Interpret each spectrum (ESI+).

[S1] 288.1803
{69.034, 7} <C4H5O+>|{74.097, 13} <C4H12N+>|{85.040, 16}|{85.065, 8} <C5H9O+>|{90.977, 11}|{91.889, 8}|
{97.102, 9} <C7H13+>|{98.061, 27} <C5H8NO+>|{99.044, 9} <C5H7O2+>|{101.060, 10} <C5H9O2+>|{107.086, 17} <C8H11+>|{121.101, 9} <C9H13+>|
{123.081, 8} <C8H11O+>|{125.096, 30} <C8H13O+>|{126.055, 11} <C6H8NO2+>|{127.075, 8} <C7H11O2+>|{143.107, 100} <C8H15O2+>|{149.096, 21} <C10H13O+>|
{169.086, 23} <C9H13O3+>|{207.138, 19} <C13H19O2+ loss of CH7NO3>|{252.159, 21} <C14H22NO3+ loss of 2 H2O>|{288.180, 37} <C14H26NO5+ (precursor)>
Annotation: Composition C14H26NO5+; not identified further. Eluted at 2.4 min.

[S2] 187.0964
{79.055, 16} <C6H7+>|{81.070, 29} <C6H9+>|{95.086, 46} <C7H11+ loss of C2H4O4>|{105.070, 14} <C8H9+ loss of CH6O4>|{123.080, 100} <C8H11O+ loss of CH2O2 + H2O>|{124.084, 10}|
{141.091, 18} <C8H13O2+ loss of CH2O2>|{151.075, 19} <C9H11O2+ loss of 2 H2O>|{169.086, 8} <C9H13O3+ loss of H2O>|{187.096, 7} <C9H15O4+ (precursor)>
Annotation: Composition C9H15O4+; not identified further. Eluted at 2.4 min.

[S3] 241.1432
{71.050, 26} <C4H7O+>|{83.050, 17} <C5H7O+>|{85.065, 16} <C5H9O+>|{95.050, 29} <C6H7O+>|{97.065, 16} <C6H9O+>|{99.044, 100} <C5H7O2+>|
{101.060, 15} <C5H9O2+>|{107.086, 27} <C8H11+>|{109.065, 23} <C7H9O+>|{119.086, 15} <C9H11+>|{121.101, 18} <C9H13+>|{123.080, 25} <C8H11O+>|
{125.096, 22} <C8H13O+>|{135.081, 19} <C9H11O+>|{143.107, 16} <C8H15O2+ loss of C5H6O2>|{149.096, 48} <C10H13O+ loss of C3H8O3>|{161.096, 15} <C11H13O+ loss of C2H8O3>|{163.112, 16} <C11H15O+ loss of C2H6O3>|
{205.122, 20} <C13H17O2+ loss of 2 H2O>|{207.138, 66}|{223.133, 17} <C13H19O3+ loss of H2O>|{241.142, 17} <C13H21O4+ (precursor)>
Annotation: Likely formula C13H20O4 ([M+H]+, ion C13H21O4+). Eluted at 2.5 min.

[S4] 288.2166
{71.050, 22} <C4H7O+>|{85.040, 13}|{93.070, 16} <C7H9+>|{95.086, 15} <C7H11+>|{99.045, 16} <C5H7O2+>|{99.081, 19} <C6H11O+>|
{105.070, 14} <C8H9+>|{107.086, 18} <C8H11+>|{119.086, 41} <C9H11+>|{121.101, 17} <C9H13+>|{125.096, 36} <C8H13O+>|{127.075, 30} <C7H11O2+>|
{133.101, 29} <C10H13+>|{143.107, 100} <C8H15O2+>|{149.096, 19} <C10H13O+>|{151.112, 31} <C10H15O+>|{153.091, 17} <C9H13O2+>|{173.133, 41} <C13H17+>|
{191.143, 36} <C13H19O+ loss of C2H11NO3>|{207.138, 20} <C13H19O2+ loss of C2H11NO2>|{209.154, 89} <C13H21O2+ loss of C2H9NO2>|{242.175, 24} <C13H24NO3+ loss of C2H6O>
Annotation: Composition C15H30NO4+; not identified further. Eluted at 2.5 min.

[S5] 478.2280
{57.034, 7} <C3H5O+>|{69.034, 42} <C4H5O+>|{85.029, 34} <C4H5O2+>|{87.045, 42} <C4H7O2+>|{97.029, 63} <C5H5O2+>|{107.049, 71} <C7H7O+>|
{115.039, 100} <C5H7O3+>|{116.043, 7}|{127.039, 6} <C6H7O3+>|{131.049, 10} <C9H7O+>|{133.050, 57} <C5H9O4+>|{145.049, 10} <C6H9O4+>|
{149.060, 32} <C9H9O2+>|{149.096, 34} <C10H13O+>|{150.076, 14} <C5H12NO4+>|{173.060, 7} <C11H9O2+>|{173.096, 16} <C12H13O+>|{185.096, 8} <C13H13O+>|
{191.106, 14} <C12H15O2+>|{203.070, 11} <C12H11O3+>|{215.107, 11} <C14H15O2+>|{245.117, 10} <C15H17O3+>
Annotation: [M+NH4]+ of C21H32O11; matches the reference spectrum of CC(CCc1ccc(O)cc1)OC1OC(COC2OCC(O)(CO)C2O)C(O)C(O)C1O. Isomers are not excluded. Belongs to Lipids and lipid-like molecules > Fatty Acyls. Eluted at 2.5 min.

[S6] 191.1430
{105.070, 47} <C8H9+ loss of C5H10O>|{105.963, 16}|{107.086, 21} <C8H11+ loss of C5H8O>|{107.960, 10}|{110.009, 10}|{119.049, 13} <C8H7O+ loss of C5H12>|
{119.086, 27} <C9H11+ loss of C4H8O>|{121.101, 10} <C9H13+ loss of C4H6O>|{128.019, 47}|{131.085, 30} <C10H11+ loss of C3H8O>|{133.065, 11} <C9H9O+ loss of C4H10>|{133.101, 100} <C10H13+ loss of C3H6O>|
{134.104, 10}|{135.080, 12} <C9H11O+ loss of C4H8>|{145.101, 18} <C11H13+ loss of C2H6O>|{147.117, 62} <C11H15+ loss of C2H4O>|{149.060, 11}|{149.096, 11} <C10H13O+ loss of C3H6>|
{157.101, 20} <C12H13+ loss of CH6O>|{173.132, 26} <C13H17+ loss of H2O>|{175.112, 23} <C12H15O+ loss of CH4>|{191.143, 19} <C13H19O+ (precursor)>
Annotation: Composition C13H19O+; not identified further. Eluted at 2.6 min.

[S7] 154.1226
{55.055, 12} <C4H7+ loss of C5H9NO>|{59.050, 6} <C3H7O+ loss of C6H9N>|{67.055, 100} <C5H7+ loss of C4H9NO>|{72.938, 41}|{81.070, 18} <C6H9+ loss of C3H7NO>|{83.086, 10} <C6H11+ loss of C3H5NO>|
{90.948, 10}|{91.055, 5} <C7H7+ loss of C2H9NO>|{95.086, 8} <C7H11+ loss of C2H5NO>|{109.101, 34} <C8H13+ loss of CH3NO>|{111.081, 5} <C7H11O+ loss of C2H5N>|{113.964, 88}|
{131.974, 20}
Annotation: Composition C9H16NO+; not identified further. Eluted at 2.6 min.

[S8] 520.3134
{67.948, 6}|{70.066, 100} <C4H8N+>|{83.961, 6}|{86.097, 46} <C5H12N+>|{98.060, 79} <C5H8NO+>|{116.071, 33} <C5H10NO2+>|
{126.055, 57} <C6H8NO2+>|{136.057, 8}|{167.118, 7} <C9H15N2O+>|{183.149, 75} <C10H19N2O+>|{184.153, 8}|{195.113, 17} <C10H15N2O2+>|
{196.116, 12}|{211.144, 40} <C11H19N2O2+>|{224.152, 7}|{308.196, 11}|{309.200, 9}|{326.207, 11}|
{405.249, 11}|{414.101, 8}|{423.260, 29} <C21H35N4O5+ loss of C5H7NO>|{520.315, 17} <C26H42N5O6+ (precursor)>
Annotation: Likely formula C26H41N5O6 ([M+H]+, ion C26H42N5O6+). Class: Polypeptides. Eluted at 2.6 min.
Structure candidates for C26H41N5O6 [M+H]+, most likely first: 0.11 CC(C)CC(NC(=O)C1CCCN1C(=O)C1CCCN1C(=O)C1CCCN1)C(=O)N1CCCC1C(=O)O (in silico); 0.89 not listed

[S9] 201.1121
{79.055, 9} <C6H7+>|{81.070, 9} <C6H9+>|{95.086, 16} <C7H11+>|{105.070, 23} <C8H9+ loss of C2H8O4>|{115.979, 18}|{121.101, 6} <C9H13+ loss of CH4O4>|
{123.081, 100} <C8H11O+ loss of C2H6O3>|{124.084, 11}|{128.143, 12}|{131.974, 45}|{132.970, 14}|{133.065, 8} <C9H9O+ loss of CH8O3>|
{143.107, 10} <C8H15O2+ loss of C2H2O2>|{149.096, 14}|{149.985, 16}|{151.075, 91} <C9H11O2+ loss of CH6O2>|{152.079, 11}|{155.975, 7}|
{159.969, 20}|{165.091, 7} <C10H13O2+ loss of 2 H2O>|{167.107, 13}|{177.980, 9}
Annotation: Likely formula C10H16O4 ([M+H]+, ion C10H17O4+). Eluted at 2.6 min.

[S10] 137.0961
{55.019, 10} <C3H3O+ loss of C6H10>|{55.055, 24} <C4H7+ loss of C5H6O>|{55.935, 42}|{56.966, 59}|{67.055, 34} <C5H7+ loss of C4H6O>|{69.071, 18} <C5H9+ loss of C4H4O>|
{79.055, 12} <C6H7+ loss of C3H6O>|{81.070, 100} <C6H9+ loss of C3H4O>|{82.074, 10}|{88.969, 17}|{91.055, 25} <C7H7+ loss of C2H6O>|{93.070, 35} <C7H9+ loss of C2H4O>|
{95.086, 100} <C7H11+ loss of C2H2O>|{97.065, 18} <C6H9O+ loss of C3H4>|{109.065, 15} <C7H9O+ loss of C2H4>|{109.101, 18} <C8H13+ loss of CO>|{111.056, 10}|{113.964, 40}|
{119.086, 9} <C9H11+ loss of H2O>|{128.951, 95}|{131.974, 15}|{137.096, 48} <C9H13O+ (precursor)>
Annotation: Likely formula C9H12O ([M+H]+, ion C9H13O+). Eluted at 2.6 min.

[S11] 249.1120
{95.086, 5} <C7H11+>|{129.070, 7} <C10H9+>|{131.086, 13} <C10H11+>|{141.070, 3} <C11H9+>|{143.086, 3} <C11H11+>|{144.057, 3} <C10H8O+•>|
{145.065, 3} <C10H9O+>|{157.065, 6} <C11H9O+ loss of C3H8O3>|{159.080, 27} <C11H11O+ loss of C3H6O3>|{160.084, 4}|{161.096, 8} <C11H13O+ loss of C3H4O3>|{170.073, 3} <C12H10O+•>|
{171.081, 5} <C12H11O+ loss of C2H6O3>|{187.075, 20} <C12H11O2+ loss of C2H6O2>|{189.091, 10} <C12H13O2+ loss of C2H4O2>|{199.076, 3} <C13H11O2+ loss of CH6O2>|{204.078, 10} <C12H12O3+•>|{215.128, 3}|
{216.078, 4} <C13H12O3+•>|{221.117, 3} <C13H17O3+ loss of CO>|{231.102, 8} <C14H15O3+ loss of H2O>|{249.112, 100} <C14H17O4+ (precursor)>
Annotation: Composition C14H17O4+; not identified further. Eluted at 2.6 min.

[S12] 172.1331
{59.050, 5} <C3H7O+>|{67.055, 58} <C5H7+>|{81.070, 6} <C6H9+ loss of C3H9NO2>|{83.086, 5} <C6H11+ loss of C3H7NO2>|{95.086, 7} <C7H11+ loss of C2H7NO2>|{100.112, 8}|
{109.101, 100} <C8H13+ loss of CH5NO2>|{110.105, 10}|{119.086, 7} <C9H11+ loss of 2 H2O + NH3>|{137.096, 7} <C9H13O+ loss of H2O + NH3>|{155.107, 17} <C9H15O2+ loss of NH3>
Annotation: Likely formula C9H14O2 ([M+NH4]+, ion C9H18NO2+). Eluted at 2.7 min.

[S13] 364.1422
{76.022, 21} <C2H6NS+>|{107.086, 7} <C8H11+>|{109.029, 7} <C6H5O2+>|{111.081, 7} <C7H11O+>|{122.027, 100} <C3H8NO2S+>|{125.096, 7} <C8H13O+>|
{132.011, 7} <C4H6NO2S+>|{133.101, 16} <C10H13+>|{137.046, 26}|{156.012, 10} <C6H6NO2S+>|{161.096, 16} <C11H13O+>|{171.080, 7} <C12H11O+>|
{189.091, 13} <C12H13O2+>|{202.017, 25} <C7H8NO4S+>|{207.102, 12} <C12H15O3+>|{225.112, 39} <C12H17O4+>|{229.089, 45} <C11H17O3S+>|{282.115, 34} <C14H20NO3S+ loss of CH6O4>|
{310.111, 10} <C15H20NO4S+ loss of 3 H2O>|{328.121, 20}|{329.124, 7}|{364.142, 28} <C15H26NO7S+ (precursor)>
Annotation: Likely formula C15H25NO7S ([M+H]+, ion C15H26NO7S+). Class: Carboxylic acids and derivatives. Eluted at 2.7 min.

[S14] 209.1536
{71.050, 34} <C4H7O+>|{81.071, 29} <C6H9+>|{85.065, 76} <C5H9O+>|{93.070, 41} <C7H9+>|{99.044, 100} <C5H7O2+>|{99.081, 68} <C6H11O+>|
{101.060, 38} <C5H9O2+>|{105.070, 31} <C8H9+>|{109.065, 28} <C7H9O+>|{113.060, 41} <C6H9O2+ loss of C7H12>|{121.101, 23} <C9H13+ loss of C4H8O2>|{123.081, 93} <C8H11O+ loss of C5H10O>|
{125.096, 49} <C8H13O+ loss of C5H8O>|{127.076, 35} <C7H11O2+ loss of C6H10>|{133.101, 98} <C10H13+ loss of C3H8O2>|{135.081, 30} <C9H11O+ loss of C4H10O>|{147.117, 32} <C11H15+ loss of C2H6O2>|{149.060, 31}|
{151.112, 70} <C10H15O+ loss of C3H6O>|{153.091, 33} <C9H13O2+ loss of C4H8>|{175.112, 36} <C12H15O+ loss of CH6O>|{193.122, 29} <C12H17O2+ loss of CH4>
Annotation: Composition C13H21O2+; not identified further. Eluted at 2.7 min.

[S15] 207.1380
{73.065, 14} <C4H9O+>|{81.070, 5} <C6H9+>|{83.050, 6} <C5H7O+>|{84.960, 23}|{93.070, 4} <C7H9+>|{99.044, 6} <C5H7O2+>|
{99.081, 6} <C6H11O+>|{107.086, 8} <C8H11+>|{109.065, 6} <C7H9O+ loss of C6H10O>|{119.086, 5} <C9H11+ loss of C4H8O2>|{121.101, 7} <C9H13+ loss of C4H6O2>|{123.081, 9} <C8H11O+ loss of C5H8O>|
{125.986, 5}|{131.086, 11} <C10H11+ loss of C3H8O2>|{133.101, 5} <C10H13+ loss of C3H6O2>|{143.997, 5}|{147.117, 7} <C11H15+ loss of C2H4O2>|{149.096, 100} <C10H13O+ loss of C3H6O>|
{150.099, 13}|{151.112, 7} <C10H15O+ loss of C3H4O>|{189.127, 4} <C13H17O+ loss of H2O>|{207.138, 13} <C13H19O2+ (precursor)>
Annotation: Composition C13H19O2+; not identified further. Possibly formed in the source. Eluted at 2.7 min.

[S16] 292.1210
{71.086, 17} <C5H11+>|{76.022, 11} <C2H6NS+>|{79.055, 6} <C6H7+>|{93.070, 7} <C7H9+>|{99.044, 14} <C5H7O2+>|{99.081, 28} <C6H11O+>|
{105.001, 6} <C3H5O2S+>|{107.086, 24} <C8H11+>|{111.044, 7} <C6H7O2+>|{117.070, 7} <C9H9+>|{122.027, 100} <C3H8NO2S+>|{125.096, 5} <C8H13O+>|
{132.011, 13} <C4H6NO2S+>|{135.080, 29} <C9H11O+>|{153.091, 22} <C9H13O2+>|{171.101, 37} <C9H15O3+>|{172.105, 4}|{203.074, 48} <C9H15O3S+ loss of C3H7NO2>|
{204.077, 5}|{228.105, 9} <C11H18NO2S+ loss of CH2O2 + H2O>|{274.110, 20} <C12H20NO4S+ loss of H2O>|{292.121, 17} <C12H22NO5S+ (precursor)>
Annotation: Likely formula C12H21NO5S ([M+H]+, ion C12H22NO5S+). Class: Carboxylic acids and derivatives. Eluted at 2.8 min.

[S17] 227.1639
{71.050, 44} <C4H7O+>|{81.070, 16} <C6H9+>|{85.065, 23} <C5H9O+>|{93.070, 21} <C7H9+>|{95.086, 18} <C7H11+>|{99.044, 100} <C5H7O2+>|
{99.081, 33}|{107.086, 24} <C8H11+>|{109.101, 37} <C8H13+>|{119.086, 16} <C9H11+>|{121.101, 26} <C9H13+>|{123.081, 96} <C8H11O+>|
{127.112, 21} <C8H15O+>|{133.101, 50} <C10H13+ loss of C3H10O3>|{135.080, 22}|{149.132, 27} <C11H17+ loss of C2H6O3>|{151.112, 89} <C10H15O+ loss of C3H8O2>|{153.091, 24} <C9H13O2+ loss of C4H10O>|
{167.143, 16} <C11H19O+ loss of C2H4O2>|{173.132, 38} <C13H17+ loss of 3 H2O>|{191.143, 40} <C13H19O+ loss of 2 H2O>|{209.153, 91} <C13H21O2+ loss of H2O>
Annotation: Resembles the [M+H]+ spectrum of 7-methylidene-10-oxo-4-propan-2-ylundec-5-enoic acid (C=C(C=CC(CCC(=O)O)C(C)C)CCC(C)=O, m/z 253.1798); the precursor differs by -C2H2. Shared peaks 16, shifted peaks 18. That gives C13H22O3 ([M+H]+). Treat the relationship as a lead only. Eluted at 2.8 min.

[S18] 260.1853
{99.045, 10} <C5H7O2+>|{107.086, 14} <C8H11+>|{119.086, 9} <C9H11+>|{123.081, 16} <C8H11O+>|{125.096, 31} <C8H13O+>|{139.112, 9} <C9H15O+>|
{143.107, 100} <C8H15O2+>|{144.110, 10}|{147.080, 10} <C10H11O+>|{161.096, 16} <C11H13O+ loss of C2H13NO3>|{165.091, 14} <C10H13O2+ loss of C3H13NO2>|{179.107, 38} <C11H15O2+ loss of C2H11NO2>|
{180.110, 8}|{183.102, 45} <C10H15O3+ loss of C3H11NO>|{189.091, 15}|{207.102, 73}|{207.138, 20} <C13H19O2+ loss of 2 H2O + NH3>|{208.105, 15}|
{218.165, 16}|{225.112, 45}|{226.115, 9}|{243.123, 37}
Annotation: Likely formula C13H22O4 ([M+NH4]+, ion C13H26NO4+). Eluted at 2.8 min.

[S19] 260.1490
{71.050, 13} <C4H7O+>|{99.044, 15} <C5H7O2+>|{99.081, 11} <C6H11O+>|{109.101, 100} <C8H13+>|{123.081, 28} <C8H11O+>|{127.075, 10} <C7H11O2+>|
{127.112, 80} <C8H15O+>|{133.101, 11} <C10H13+>|{139.112, 9} <C9H15O+>|{149.132, 8} <C11H17+>|{151.112, 35} <C10H15O+>|{167.143, 8} <C11H19O+ loss of CH3NO4>|
{169.122, 14} <C10H17O2+ loss of C2H5NO3>|{173.132, 10}|{179.107, 8} <C11H15O2+ loss of CH7NO3>|{183.102, 31} <C10H15O3+ loss of C2H7NO2>|{191.143, 24}|{207.102, 25} <C12H15O3+ loss of 2 H2O + NH3>|
{209.154, 74}|{225.112, 8} <C12H17O4+ loss of H2O + NH3>|{227.164, 90}|{243.123, 17} <C12H19O5+ loss of NH3>
Annotation: Likely formula C12H18O5 ([M+NH4]+, ion C12H22NO5+). Eluted at 2.8 min.

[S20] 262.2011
{71.050, 11} <C4H7O+>|{85.065, 9} <C5H9O+>|{99.044, 10} <C5H7O2+>|{99.081, 12} <C6H11O+>|{109.101, 100} <C8H13+>|{110.105, 12}|
{121.101, 7} <C9H13+>|{123.081, 21} <C8H11O+>|{127.076, 10} <C7H11O2+>|{127.112, 82} <C8H15O+>|{128.115, 8}|{133.101, 9} <C10H13+>|
{149.132, 11} <C11H17+>|{151.112, 39} <C10H15O+>|{167.143, 8} <C11H19O+ loss of C2H9NO3>|{169.122, 12} <C10H17O2+ loss of C3H11NO2>|{173.132, 11} <C13H17+ loss of H11NO4>|{191.143, 22} <C13H19O+ loss of H9NO3>|
{209.154, 73} <C13H21O2+ loss of 2 H2O + NH3>|{210.157, 12}|{227.164, 93} <C13H23O3+ loss of H2O + NH3>|{228.167, 17}
Annotation: Likely formula C13H24O4 ([M+NH4]+, ion C13H28NO4+). Eluted at 2.8 min.
Structure candidates for C13H24O4 [M+NH4]+, most likely first: 0.11 CC(=O)CCC(O)C1(C)CCC(C(C)(C)O)O1; 0.89 not listed

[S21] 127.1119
{67.055, 34} <C5H7+ loss of C3H8O>|{69.071, 39} <C5H9+ loss of C3H6O>|{71.050, 12} <C4H7O+ loss of C4H8>|{81.070, 12} <C6H9+ loss of C2H6O>|{82.066, 7}|{83.050, 10} <C5H7O+ loss of C3H8>|
{84.960, 9}|{100.025, 10}|{105.004, 9}|{109.101, 100} <C8H13+ loss of H2O>|{110.105, 10}|{118.035, 5}|
{127.112, 4} <C8H15O+ (precursor)>
Annotation: Composition C8H15O+; not identified further. Eluted at 2.8 min.
Structure candidates for C8H14O [M+H]+, most likely first: 0.32 sulcatone, CC(=O)CCC=C(C)C; 0.05 5-Octen-2-one, CCC=CCCC(C)=O; 0.05 5-Methyl-5-hepten-2-one, CC=C(C)CCC(C)=O; 0.58 not listed

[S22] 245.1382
{55.055, 21} <C4H7+>|{57.034, 12} <C3H5O+>|{67.055, 12} <C5H7+>|{69.034, 6} <C4H5O+>|{79.055, 9} <C6H7+>|{81.070, 9} <C6H9+>|
{83.086, 24} <C6H11+>|{93.070, 7} <C7H9+>|{97.102, 89} <C7H13+>|{98.105, 7}|{107.086, 22} <C8H11+>|{109.101, 6} <C8H13+>|
{125.096, 100} <C8H13O+>|{126.100, 9}|{135.080, 10} <C9H11O+>|{143.107, 6} <C8H15O2+>|{153.091, 9} <C9H13O2+ loss of C3H8O3>|{171.101, 35} <C9H15O3+ loss of C3H6O2>|
{189.112, 66} <C9H17O4+ loss of C3H4O>|{190.115, 7}|{227.128, 30} <C12H19O4+ loss of H2O>|{245.138, 64} <C12H21O5+ (precursor)>
Annotation: Composition C12H21O5+; not identified further. Eluted at 2.8 min.

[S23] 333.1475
{86.006, 19} <C3H4NS+>|{93.070, 9} <C7H9+>|{97.011, 22} <C5H5S+>|{109.102, 18} <C8H13+>|{116.017, 13} <C4H6NOS+>|{119.086, 10} <C9H11+>|
{137.046, 12}|{137.096, 40} <C9H13O+>|{154.123, 19} <C9H16NO+>|{169.068, 17} <C9H13OS+>|{172.133, 18} <C9H18NO2+>|{184.133, 12} <C10H18NO2+>|
{189.033, 8} <C6H9N2O3S+>|{195.084, 16} <C11H15OS+>|{212.110, 53} <C11H18NOS+>|{213.114, 8}|{230.121, 38} <C11H20NO2S+>|{230.138, 37} <C11H20NO4+>|
{240.105, 22} <C12H18NO2S+ loss of C2H7NO3>|{251.164, 9}|{298.110, 27} <C14H20NO4S+ loss of H2O + NH3>|{333.148, 100} <C14H25N2O5S+ (precursor)>
Annotation: Likely formula C14H24N2O5S ([M+H]+, ion C14H25N2O5S+). Class: Carboxylic acids and derivatives. Eluted at 2.9 min.
Structure candidates for C14H24N2O5S [M+H]+, most likely first: 0.17 O=C(O)CCCCCCCC1NC(C(=O)NCC(=O)O)CS1 (in silico); 0.83 not listed

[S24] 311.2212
{69.034, 22} <C4H5O+>|{71.050, 19} <C4H7O+>|{85.065, 16} <C5H9O+>|{93.070, 22} <C7H9+>|{95.086, 22} <C7H11+>|{99.044, 41} <C5H7O2+>|
{99.081, 16} <C6H11O+>|{105.070, 16} <C8H9+>|{107.086, 33} <C8H11+>|{109.065, 21} <C7H9O+>|{109.102, 18} <C8H13+>|{123.081, 18} <C8H11O+>|
{125.096, 100} <C8H13O+>|{127.112, 33} <C8H15O+>|{151.039, 48} <C8H7O3+>|{155.106, 25} <C9H15O2+>|{165.128, 15} <C11H17O+>|{169.122, 21} <C10H17O2+>|
{175.148, 17} <C13H19+>|{181.122, 20} <C11H17O2+>|{189.127, 23}|{193.159, 17} <C13H21O+>
Annotation: Composition C18H31O4+; not identified further. Eluted at 2.9 min.

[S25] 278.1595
{67.055, 10} <C5H7+>|{91.055, 9} <C7H7+>|{95.086, 9} <C7H11+>|{97.102, 9} <C7H13+>|{107.086, 11} <C8H11+>|{125.096, 21} <C8H13O+>|
{127.112, 10} <C8H15O+>|{133.101, 14} <C10H13+>|{149.023, 10} <C8H5O3+>|{153.091, 17} <C9H13O2+>|{161.096, 9} <C11H13O+>|{171.102, 17} <C9H15O3+>|
{179.107, 15} <C11H15O2+ loss of CH9NO4>|{189.112, 18} <C9H17O4+ loss of C3H7NO2>|{197.117, 100} <C11H17O3+ loss of CH7NO3>|{198.121, 17}|{215.128, 63} <C11H19O4+ loss of CH5NO2>|{219.057, 8}|
{225.112, 17} <C12H17O4+ loss of 2 H2O + NH3>|{227.127, 16}|{243.123, 12} <C12H19O5+ loss of H2O + NH3>|{245.138, 16}
Annotation: Likely formula C12H20O6 ([M+NH4]+, ion C12H24NO6+). Eluted at 2.9 min.
Structure candidates for C12H20O6 [M+NH4]+, most likely first: 0.14 O=C(O)CCCCCCCC(=O)CC(O)C(=O)O (in silico); 0.09 8-[(2S,4S)-2,4-dihydroxy-3-oxooxolan-2-yl]octanoic acid, O=C(O)CCCCCCCC1(O)OCC(O)C1=O; 0.77 not listed

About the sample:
Sample origin: Homo sapiens
Instrument: Q Exactive
Study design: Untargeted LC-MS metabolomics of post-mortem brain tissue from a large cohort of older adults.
Sample metadata: material: brain tissue
Dataset: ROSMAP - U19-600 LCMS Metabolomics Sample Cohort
Tags: brain
Repository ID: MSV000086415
